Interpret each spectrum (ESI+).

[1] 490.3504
119.0851: 0.03, 121.0652: 0.10,
133.0985: 0.04, 137.0956: 0.03,
140.1038: 0.03, 145.0966: 0.05,
147.0784: 0.05 C10H11O+, 147.1165: 0.06 C11H15+,
156.0992: 0.06, 159.1143: 0.04,
161.0941: 0.07 C11H13O+, 161.1302: 0.10 C12H17+,
164.1047: 0.04, 165.0894: 0.06 C10H13O2+,
173.1311: 0.07 C13H17+, 178.1208: 0.09 C11H16NO+,
179.1068: 0.05, 182.1126: 0.04,
187.1457: 0.03, 196.1304: 0.03,
215.1767: 0.04 C16H23+, 255.2088: 0.35 C19H27+,
256.2111: 0.07, 273.2197: 0.54 C19H29O+,
274.2231: 0.12, 383.2924: 0.27 C26H39O2+ (loss of C3H9NO3),
384.2938: 0.08, 401.2982: 0.04,
412.3193: 0.34 C27H42NO2+ (loss of C2H6O3), 413.3228: 0.10,
430.3301: 1.00 C27H44NO3+ (loss of C2H4O2), 431.3310: 0.34,
432.3399: 0.07, 472.3402: 0.16 C29H46NO4+ (loss of H2O),
473.3412: 0.05, 490.3499: 0.54 C29H48NO5+ precursor
Annotation: Likely formula C29H47NO5 ([M+H]+, ion C29H48NO5+). Estimated probability 0.94. Observed at 6.7 min.
Structure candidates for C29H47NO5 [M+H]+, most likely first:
CC(=O)OC1CC(CO)CNC12OC1CC3C4CCC5CC(O)CCC5(C)C4CCC3(C)C1C2C (in silico): 15%
CC(=O)OC1CCC2(C)C(CCC3C2CCC2(C)C3CC3OC4(NCC(CO)CC4O)C(C)C32)C1 (in silico): 3%
something else: 82%

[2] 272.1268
115.0534: 0.50 C9H7+ (loss of C7H11NO3), 116.0574: 0.06,
135.0430: 0.52 C8H7O2+ (loss of C8H11NO), 136.0460: 0.07,
136.0750: 0.02 C8H10NO+ (loss of C8H8O2), 137.0823: 0.07,
143.0478: 0.38 C10H7O+ (loss of C6H11NO2), 144.0506: 0.06,
145.0609: 0.02, 159.0416: 0.08,
160.0484: 0.03, 161.0608: 0.02,
171.0417: 0.27 C11H7O2+ (loss of C5H11NO), 173.0589: 0.14 C11H9O2+ (*C=CC=Cc1ccc2c(c1)OCO2),
201.0534: 1.00 C12H9O3+ (*C(=O)C=CC=Cc1ccc2c(c1)OCO2), 202.0562: 0.15,
203.0592: 0.02, 272.1263: 0.12 C16H18NO3+ precursor
Annotation: Neutral formula C16H17NO3 ([M+H]+); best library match Piperyline, SMILES O=C(C=CC=Cc1ccc2c(c1)OCO2)N1CCCC1. Observed at 6.9 min.

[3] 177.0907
80.9103: 0.05, 90.9480: 0.04,
90.9765: 0.04, 91.0534: 0.26 C7H7+ (loss of C4H6O2),
101.0364: 0.05, 102.0487: 0.07,
103.0423: 0.04, 106.0481: 0.04,
106.0727: 0.05, 115.0540: 0.78 C9H7+ (loss of C2H6O2),
116.0597: 0.23, 116.9981: 0.04,
117.0692: 0.71 C9H9+ (loss of C2H4O2), 118.0712: 0.11,
119.0505: 0.06, 121.0838: 0.05,
122.0367: 0.09, 122.9589: 0.05,
127.0498: 0.11, 128.0605: 0.04,
129.0702: 0.05, 131.0485: 0.07 C9H7O+ (loss of C2H6O),
133.0610: 0.04, 134.0700: 0.05,
136.0507: 0.05, 137.0597: 0.16 C8H9O2+ (loss of C3H4),
138.0650: 0.06, 145.0639: 1.00 C10H9O+ (loss of CH4O),
146.0962: 0.04, 147.0423: 0.13 C9H7O2+ (loss of C2H6),
148.0464: 0.05, 155.0555: 0.08,
156.0558: 0.04, 162.0698: 0.08,
164.0439: 0.08, 177.0878: 0.17 C11H13O2+ precursor
Annotation: Composition C11H13O2+; not identified further. Estimated probability 1.00. Observed at 7.1 min.
Structure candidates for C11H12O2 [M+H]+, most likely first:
4-buta-1,3-dienyl-2-methoxyphenol, C=CC=Cc1ccc(O)c(OC)c1: 11%
something else: 89%

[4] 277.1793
115.0541: 0.16 C9H7+ (loss of C8H18O3), 116.0607: 0.05,
117.0697: 0.44 C9H9+ (loss of C8H16O3), 118.0744: 0.06,
122.0362: 0.03, 127.0540: 0.02,
137.0589: 0.20 C8H9O2+ (loss of C9H16O), 143.0488: 0.11 C10H7O+ (loss of C7H18O2),
144.0550: 0.03, 145.0643: 1.00 C10H9O+ (loss of C7H16O2),
146.0683: 0.11, 155.0587: 0.03,
160.0516: 0.02, 161.0604: 0.04,
162.0668: 0.31 C10H10O2+•, 163.0719: 0.04,
171.0769: 0.02, 175.0746: 0.06 C11H11O2+ (loss of C6H14O),
177.0907: 0.66 C11H13O2+ (loss of C6H12O), 178.0932: 0.11,
189.0892: 0.05 C12H13O2+ (loss of C5H12O)
Annotation: C17H26O4, seen as [M+H-H2O]+. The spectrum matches 6-Gingerol, CCCCCC(O)CC(=O)CCc1ccc(O)c(OC)c1 (MSI level 2). Stereochemistry is not determined. Observed at 7.1 min.

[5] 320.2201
98.0594: 0.04 C5H8NO+, 105.0317: 0.03 C7H5O+,
107.0460: 0.04, 110.0663: 0.02,
112.0884: 0.02, 113.0890: 0.02,
119.1379: 0.02, 123.0431: 0.49 C7H7O2+ (loss of C12H23NO),
124.0470: 0.04, 126.0935: 0.05,
133.0639: 0.03 C9H9O+ (loss of C10H21NO2), 137.0577: 0.04 C8H9O2+ (loss of C11H21NO),
138.0503: 0.02, 138.0830: 0.02,
142.1174: 0.02, 145.0659: 0.02,
145.0975: 0.03, 147.0736: 0.03,
149.0573: 0.04, 157.1396: 0.02,
158.0929: 0.02, 161.1274: 0.03,
163.0721: 0.03, 168.1707: 0.02,
175.1535: 0.02, 182.1396: 0.02,
195.1078: 0.02, 210.1822: 0.07,
212.9687: 0.02, 220.2131: 0.02,
247.1623: 0.03, 263.1193: 0.02,
273.1199: 0.03, 275.1961: 0.02,
291.2690: 0.02, 320.2195: 1.00 C19H30NO3+ precursor
Annotation: Composition C19H30NO3+; not identified further. Estimated probability 0.96. Observed at 7.3 min.

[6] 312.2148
53.0710: 0.03, 94.0848: 0.03,
95.0865: 0.09, 105.0691: 0.06 C8H9+,
107.0863: 0.04, 109.0991: 0.09,
114.0539: 0.41 C5H8NO2+ (loss of C12H22O2), 115.0607: 0.03,
116.0694: 1.00 C5H10NO2+ (loss of C12H20O2), 117.0719: 0.06,
119.0826: 0.05, 120.0921: 0.04,
133.0975: 0.04, 137.0596: 0.07 C8H9O2+ (loss of C9H21NO2),
137.1301: 0.04, 140.0718: 0.09,
141.0777: 0.03, 145.1061: 0.04,
148.0867: 0.03, 151.1462: 0.04,
154.0880: 0.05, 161.1317: 0.10 C12H17+ (loss of C5H13NO4),
162.1295: 0.05, 172.1621: 0.04,
173.1155: 0.04 C9H17O3+ (loss of C8H13NO), 174.1822: 0.12,
178.1165: 0.05, 179.1409: 0.07 C12H19O+ (loss of C5H11NO3),
181.1776: 0.03, 186.2194: 0.11,
217.0636: 0.03, 248.1958: 0.09,
252.1926: 0.06 C15H26NO2+ (loss of C2H4O2), 294.2030: 0.41 C17H28NO3+ (loss of H2O),
295.2093: 0.07, 295.2445: 0.04
Annotation: Likely formula C17H29NO4 ([M+H]+, ion C17H30NO4+). Estimated probability 0.82. Observed at 7.4 min.

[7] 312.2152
91.0525: 0.11 C7H7+, 95.0843: 0.16 C7H11+,
97.0677: 0.04, 105.0702: 0.05 C8H9+,
107.0879: 0.08, 109.1004: 0.19 C8H13+,
111.0842: 0.04, 112.0742: 0.05 C6H10NO+,
114.0531: 0.31 C5H8NO2+ (loss of C12H22O2), 116.0695: 1.00 C5H10NO2+ (loss of C12H20O2),
117.0745: 0.14, 118.0792: 0.04,
121.1051: 0.05, 124.9921: 0.04,
133.1015: 0.06, 135.1138: 0.04,
137.0985: 0.06, 140.0699: 0.10 C7H10NO2+ (loss of C10H20O2),
151.1112: 0.06 C10H15O+ (loss of C7H15NO3), 161.1277: 0.09,
162.1044: 0.04, 162.1320: 0.05,
174.1820: 0.12, 186.0882: 0.04,
186.2206: 0.13, 190.1202: 0.04,
215.1148: 0.04, 227.0872: 0.05,
229.0414: 0.04, 248.2014: 0.08,
254.2449: 0.05, 256.0755: 0.05,
294.2029: 0.30 C17H28NO3+ (loss of H2O), 295.2085: 0.12,
296.2122: 0.06, 297.1058: 0.04
Annotation: Likely formula C17H29NO4 ([M+H]+, ion C17H30NO4+). Estimated probability 0.80. Observed at 7.4 min.

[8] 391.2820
105.0693: 0.11 C8H9+, 107.0846: 0.24 C8H11+,
119.0847: 0.14 C9H11+, 121.0999: 0.19 C9H13+,
131.0840: 0.09 C10H11+, 133.1000: 0.20 C10H13+,
135.1151: 0.09 C10H15+, 145.0993: 0.22 C11H13+,
147.1158: 0.27 C11H15+, 149.1309: 0.15 C11H17+,
157.1007: 0.09 C12H13+, 159.1152: 0.22 C12H15+,
161.1311: 0.24 C12H17+, 173.1307: 0.11 C13H17+,
175.1467: 0.10 C13H19+, 185.1313: 0.10 C14H17+,
187.1463: 0.14 C14H19+, 199.1465: 0.20 C15H19+ (loss of C9H20O4),
201.1621: 0.29 C15H21+ (loss of C9H18O4), 211.1457: 0.10 C16H19+ (loss of C8H20O4),
213.1615: 0.24 C16H21+ (loss of C8H18O4), 215.1777: 1.00 C16H23+ (loss of C8H16O4),
216.1808: 0.23, 225.1612: 0.11,
227.1777: 0.09 C17H23+ (loss of C7H16O4), 229.1562: 0.10 C16H21O+ (loss of C8H18O3),
247.1661: 0.12 C16H23O2+ (loss of C8H16O2), 261.1831: 0.17 C17H25O2+ (loss of C7H14O2),
309.2554: 0.33 C23H33+ (loss of CH6O4), 319.2406: 0.12 C24H31+ (loss of H8O4),
327.2665: 0.74 C23H35O+ (loss of CH2O2 + H2O), 328.2697: 0.17,
337.2509: 0.21 C24H33O+ (loss of 3 H2O), 355.2607: 0.45 C24H35O2+ (loss of 2 H2O),
356.2632: 0.13, 373.2708: 0.18 C24H37O3+ (loss of H2O)
Annotation: Putatively 12-Ketolithocholic acid (C24H38O4, [M+H]+): CC(CCC(=O)O)C1CCC2C3CCC4CC(O)CCC4(C)C3CC(=O)C12C Regioisomers cannot be ruled out by MS2. Observed at 7.4 min.

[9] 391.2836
105.0691: 0.14 C8H9+, 107.0856: 0.19 C8H11+,
109.1006: 0.09 C8H13+, 119.0849: 0.21 C9H11+,
121.1012: 0.16 C9H13+, 131.0841: 0.14 C10H11+,
133.1012: 0.21 C10H13+, 135.1155: 0.15 C10H15+,
145.1001: 0.23 C11H13+, 147.1161: 0.35 C11H15+,
149.1313: 0.14 C11H17+, 157.1003: 0.11 C12H13+,
159.1155: 0.28 C12H15+, 161.1309: 0.24 C12H17+,
173.1312: 0.13 C13H17+, 175.1464: 0.10 C13H19+,
185.1299: 0.12 C14H17+, 187.1458: 0.18 C14H19+,
199.1469: 0.21 C15H19+ (loss of C9H20O4), 201.1617: 0.34 C15H21+ (loss of C9H18O4),
211.1480: 0.12 C16H19+ (loss of C8H20O4), 213.1622: 0.23 C16H21+ (loss of C8H18O4),
215.1781: 1.00 C16H23+ (loss of C8H16O4), 216.1810: 0.19,
225.1614: 0.12, 227.1771: 0.11 C17H23+ (loss of C7H16O4),
243.1710: 0.10, 247.1664: 0.09 C16H23O2+ (loss of C8H16O2),
261.1832: 0.14 C17H25O2+ (loss of C7H14O2), 309.2560: 0.36 C23H33+ (loss of CH6O4),
319.2382: 0.13 C24H31+ (loss of H8O4), 327.2666: 0.71 C23H35O+ (loss of CH2O2 + H2O),
328.2689: 0.23, 337.2505: 0.26 C24H33O+ (loss of 3 H2O),
355.2599: 0.45 C24H35O2+ (loss of 2 H2O), 373.2713: 0.16 C24H37O3+ (loss of H2O)
Annotation: Neutral formula C24H38O4 ([M+H]+); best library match 12-Ketolithocholic acid, SMILES CC(CCC(=O)O)C1CCC2C3CCC4CC(O)CCC4(C)C3CC(=O)C12C. Observed at 7.4 min.

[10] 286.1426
115.0539: 0.22 C9H7+ (loss of C8H13NO3), 116.0569: 0.02,
135.0432: 0.28 C8H7O2+ (loss of C9H13NO), 136.0460: 0.03,
143.0483: 0.24 C10H7O+ (loss of C7H13NO2), 144.0508: 0.03,
151.0971: 0.04, 159.0427: 0.06 C10H7O2+ (loss of C7H13NO),
171.0430: 0.19 C11H7O2+ (loss of C6H13NO), 172.0452: 0.02,
173.0580: 0.08 C11H9O2+ (*C=CC=Cc1ccc2c(c1)OCO2), 201.0536: 1.00 C12H9O3+ (*C(=O)C=CC=Cc1ccc2c(c1)OCO2),
202.0562: 0.13, 286.1419: 0.12 C17H20NO3+ precursor
Annotation: [M+H]+, C17H19NO3, O=C(C=CC=Cc1ccc2c(c1)OCO2)N1CCCCC1, Piperine [level 2] No standard was run, so an isomer is possible. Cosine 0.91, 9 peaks. Observed at 7.6 min.

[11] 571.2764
135.0426: 0.04, 201.0532: 0.30 C12H9O3+,
202.0557: 0.04, 286.1424: 1.00 C17H20NO3+,
287.1448: 0.16, 288.1469: 0.02
Annotation: Composition C34H39N2O6+; not identified further. Likely class: Benzodioxoles. Estimated probability 1.00. Observed at 7.7 min.

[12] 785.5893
135.1151: 0.04, 147.1147: 0.02,
161.1310: 0.02, 175.1462: 0.03,
201.1609: 0.03, 215.1770: 0.03,
221.1519: 0.03, 235.1667: 0.03,
247.1666: 0.04, 261.1837: 0.03,
321.2528: 0.03, 339.2662: 0.18 C24H35O+,
340.2680: 0.04, 357.2768: 1.00 C24H37O2+,
358.2801: 0.29, 359.2828: 0.05,
375.2844: 0.08 C24H39O3+, 376.2889: 0.02
Annotation: Composition C48H81O8+; not identified further. Likely class: Steroids and steroid derivatives. Estimated probability 1.00. Observed at 7.8 min.
Structure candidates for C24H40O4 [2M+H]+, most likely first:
ChenoDeoxyCholic acid, CC(CCC(=O)O)C1CCC2C3C(O)CC4CC(O)CCC4(C)C3CCC12C: 30%
Hyodeoxycholic acid, CC(CCC(=O)O)C1CCC2C3CC(O)C4CC(O)CCC4(C)C3CCC12C: 6%
something else: 64%

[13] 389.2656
105.0686: 0.19 C8H9+, 107.0848: 0.31 C8H11+,
119.0851: 0.27 C9H11+, 121.1003: 0.21 C9H13+,
123.0787: 0.17 C8H11O+, 133.0988: 0.18,
135.1147: 0.17, 145.1003: 0.64 C11H13+,
147.1158: 0.43 C11H15+, 149.1302: 0.24,
157.0982: 0.21, 159.1155: 0.33 C12H15+,
161.1310: 0.20 C12H17+, 173.1312: 0.30 C13H17+,
185.1301: 0.20 C14H17+, 187.1478: 0.18 C14H19+,
199.1456: 0.26 C15H19+ (loss of C9H18O4), 201.1623: 0.34 C15H21+ (loss of C9H16O4),
211.1460: 0.25 C16H19+ (loss of C8H18O4), 213.1606: 0.34,
215.1766: 0.88 C16H23+ (loss of C8H14O4), 216.1807: 0.18,
225.1611: 0.17 C17H21+ (loss of C7H16O4), 227.1723: 0.17,
229.1560: 0.16 C16H21O+ (loss of C8H16O3), 261.1842: 0.17,
307.2373: 0.18, 309.2549: 0.79 C23H33+ (loss of CH4O4),
319.2380: 0.18, 325.2508: 1.00 C23H33O+ (loss of CH2O2 + H2O),
326.2487: 0.24, 335.2358: 0.29 C24H31O+ (loss of 3 H2O),
337.2467: 0.25, 353.2429: 0.26 C24H33O2+ (loss of 2 H2O),
355.2615: 0.49, 371.2583: 0.22
Annotation: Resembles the [M+H-H2O]+ spectrum of 12-Ketolithocholic acid (CC(CCC(=O)O)C1CCC2C3CCC4CC(O)CCC4(C)C3CC(=O)C12C, m/z 373.2737); the precursor differs by +O. Ion formula C24H37O4+. The scaffold is a hypothesis. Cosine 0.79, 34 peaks. Observed at 7.8 min.

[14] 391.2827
105.0692: 0.08 C8H9+, 107.0847: 0.09 C8H11+,
109.1007: 0.07 C8H13+, 119.0845: 0.08 C9H11+,
121.0999: 0.09 C9H13+, 131.0841: 0.08 C10H11+,
133.1002: 0.11 C10H13+, 145.1001: 0.70 C11H13+,
146.1031: 0.08, 147.1152: 0.18 C11H15+,
149.1310: 0.24 C11H17+, 157.0992: 0.06 C12H13+,
159.1150: 0.17 C12H15+, 161.1306: 0.14 C12H17+,
163.1468: 0.06 C12H19+, 171.1146: 0.07 C13H15+,
173.1306: 0.09 C13H17+, 185.1307: 0.09 C14H17+,
187.1458: 0.08 C14H19+, 199.1462: 0.25 C15H19+ (loss of C9H20O4),
201.1617: 0.20 C15H21+ (loss of C9H18O4), 213.1618: 0.20 C16H21+ (loss of C8H18O4),
215.1773: 0.22 C16H23+ (loss of C8H16O4), 227.1414: 0.07,
227.1774: 0.14 C17H23+ (loss of C7H16O4), 245.1510: 0.10 C16H21O2+ (loss of C8H18O2),
255.1719: 0.05, 259.1667: 0.06 C17H23O2+ (loss of C7H16O2),
309.2561: 1.00 C23H33+ (loss of CH6O4), 310.2582: 0.19,
319.2390: 0.10 C24H31+ (loss of H8O4), 327.2654: 0.05 C23H35O+ (loss of CH2O2 + H2O),
337.2501: 0.22 C24H33O+ (loss of 3 H2O), 355.2607: 0.47 C24H35O2+ (loss of 2 H2O),
356.2646: 0.11, 373.2709: 0.08 C24H37O3+ (loss of H2O)
Annotation: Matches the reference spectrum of 12-Ketolithocholic acid. Formula C24H38O4, ion [M+H]+, structure CC(CCC(=O)O)C1CCC2C3CCC4CC(O)CCC4(C)C3CC(=O)C12C. No standard was run, so an isomer is possible. Observed at 7.8 min.

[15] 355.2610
91.0536: 0.14 C7H7+, 95.0856: 0.11 C7H11+,
105.0704: 0.17, 107.0845: 0.19 C8H11+,
109.0998: 0.17 C8H13+, 119.0852: 0.33 C9H11+,
121.0998: 0.24 C9H13+, 133.1006: 0.30 C10H13+,
135.0781: 0.12, 135.1146: 0.22,
143.0878: 0.18, 145.0996: 1.00 C11H13+,
146.1043: 0.13, 147.1149: 0.39 C11H15+,
149.1305: 0.42 C11H17+, 157.0985: 0.16,
159.1140: 0.23, 161.1319: 0.33 C12H17+ (loss of C12H18O2),
163.1433: 0.19, 171.1161: 0.16 C13H15+ (loss of C11H20O2),
173.1285: 0.25, 175.1459: 0.19 C13H19+ (loss of C11H16O2),
185.1319: 0.15 C14H17+ (loss of C10H18O2), 199.1453: 0.45 C15H19+ (loss of C9H16O2),
201.1634: 0.31 C15H21+ (loss of C9H14O2), 213.1631: 0.25 C16H21+ (loss of C8H14O2),
215.1749: 0.17, 227.1797: 0.15,
239.1785: 0.11 C18H23+ (loss of C6H12O2), 243.2090: 0.20 C18H27+ (loss of C6H8O2),
247.1641: 0.16, 261.1819: 0.18 C17H25O2+ (loss of C7H10),
309.2551: 0.83 C23H33+ (loss of CH2O2), 310.2556: 0.28,
337.2488: 0.23 C24H33O+ (loss of H2O), 355.2636: 0.22 C24H35O2+ precursor
Annotation: Composition C24H35O2+; not identified further. Possibly formed in the source. Estimated probability 1.00. Observed at 7.8 min.

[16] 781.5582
145.1001: 0.03, 215.1770: 0.03,
245.1515: 0.02, 309.2563: 0.54 C23H33+,
310.2586: 0.12, 319.2399: 0.03,
327.2657: 0.03, 337.2504: 0.16 C24H33O+,
338.2534: 0.05, 355.2621: 0.87 C24H35O2+,
356.2645: 0.19, 357.2677: 0.03,
373.2731: 1.00 C24H37O3+, 374.2748: 0.22,
375.2773: 0.03, 391.2829: 0.42 C24H39O4+,
392.2851: 0.09
Annotation: Composition C48H77O8+; not identified further. Likely class: Steroids and steroid derivatives. Estimated probability 1.00. Observed at 7.9 min.

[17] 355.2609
91.0537: 0.20 C7H7+, 93.0685: 0.32 C7H9+,
105.0698: 0.46 C8H9+, 107.0840: 0.27 C8H11+,
109.0994: 0.40 C8H13+, 119.0842: 0.39 C9H11+,
121.1002: 0.55 C9H13+, 131.0850: 0.37 C10H11+,
133.1010: 0.68 C10H13+, 135.1165: 0.41 C10H15+,
137.0583: 0.18 C8H9O2+, 145.1012: 1.00 C11H13+,
146.1035: 0.21, 147.1151: 0.78 C11H15+,
149.1301: 0.58, 159.1172: 0.27,
161.1299: 0.55, 163.1050: 0.23,
163.1442: 0.30, 169.0962: 0.21,
173.1297: 0.46, 175.1466: 0.25 C13H19+ (loss of C11H16O2),
177.1281: 0.20, 187.1461: 0.22 C14H19+ (loss of C10H16O2),
189.1631: 0.29 C14H21+ (loss of C10H14O2), 199.1474: 0.57 C15H19+ (loss of C9H16O2),
201.1626: 0.63 C15H21+ (loss of C9H14O2), 203.1386: 0.18,
203.1779: 0.27 C15H23+ (loss of C9H12O2), 215.1780: 0.49 C16H23+ (loss of C8H12O2),
227.1789: 0.25 C17H23+ (loss of C7H12O2), 247.1669: 0.40 C16H23O2+ (loss of C8H12),
261.1837: 0.25 C17H25O2+ (loss of C7H10), 309.2538: 0.97 C23H33+ (loss of CH2O2),
310.2580: 0.25, 355.2619: 0.45 C24H35O2+ precursor
Annotation: Composition C24H35O2+; not identified further. Likely class: Steroids and steroid derivatives. Possibly formed in the source. Estimated probability 1.00. Possibly an in-source product of scan 13. Observed at 7.9 min.

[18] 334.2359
95.0824: 0.01, 95.1037: 0.01,
105.0667: 0.01, 106.0683: 0.01,
107.0462: 0.01, 111.0653: 0.01,
112.0756: 0.09 C6H10NO+, 117.0677: 0.01,
119.0858: 0.01, 120.0814: 0.02,
123.0439: 0.45 C7H7O2+, 124.0459: 0.03,
132.0562: 0.01, 137.0584: 0.02 C8H9O2+ (loss of C12H23NO),
140.1059: 0.01, 142.1239: 0.01,
149.0596: 0.05 C9H9O2+ (loss of C11H23NO), 150.0575: 0.01,
150.9451: 0.01, 154.1212: 0.06 C9H16NO+ (loss of C11H16O2),
161.0533: 0.02, 161.1327: 0.01,
163.0719: 0.02, 180.0692: 0.01,
185.1283: 0.01, 207.0757: 0.01,
210.1835: 0.01, 216.2358: 0.01,
224.2002: 0.06 C14H26NO+ (loss of C6H6O2), 249.1491: 0.01,
256.7472: 0.01, 283.1272: 0.01,
305.0870: 0.01, 305.1599: 0.01,
316.2298: 0.03, 334.2356: 1.00 C20H32NO3+ precursor
Annotation: Likely formula C20H31NO3 ([M+H]+, ion C20H32NO3+). Estimated probability 0.94. Observed at 8.0 min.
Structure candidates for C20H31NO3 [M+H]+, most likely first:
O=C(CCCCCCCCc1ccc(O)c(O)c1)N1CCCCC1 (in silico): 23%
something else: 77%

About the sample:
Organism or sample type: Homo sapiens
Mass spectrometer: maXis
Study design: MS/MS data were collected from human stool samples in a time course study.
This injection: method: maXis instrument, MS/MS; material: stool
Study: Human Stool Study from Human Stool
Accession: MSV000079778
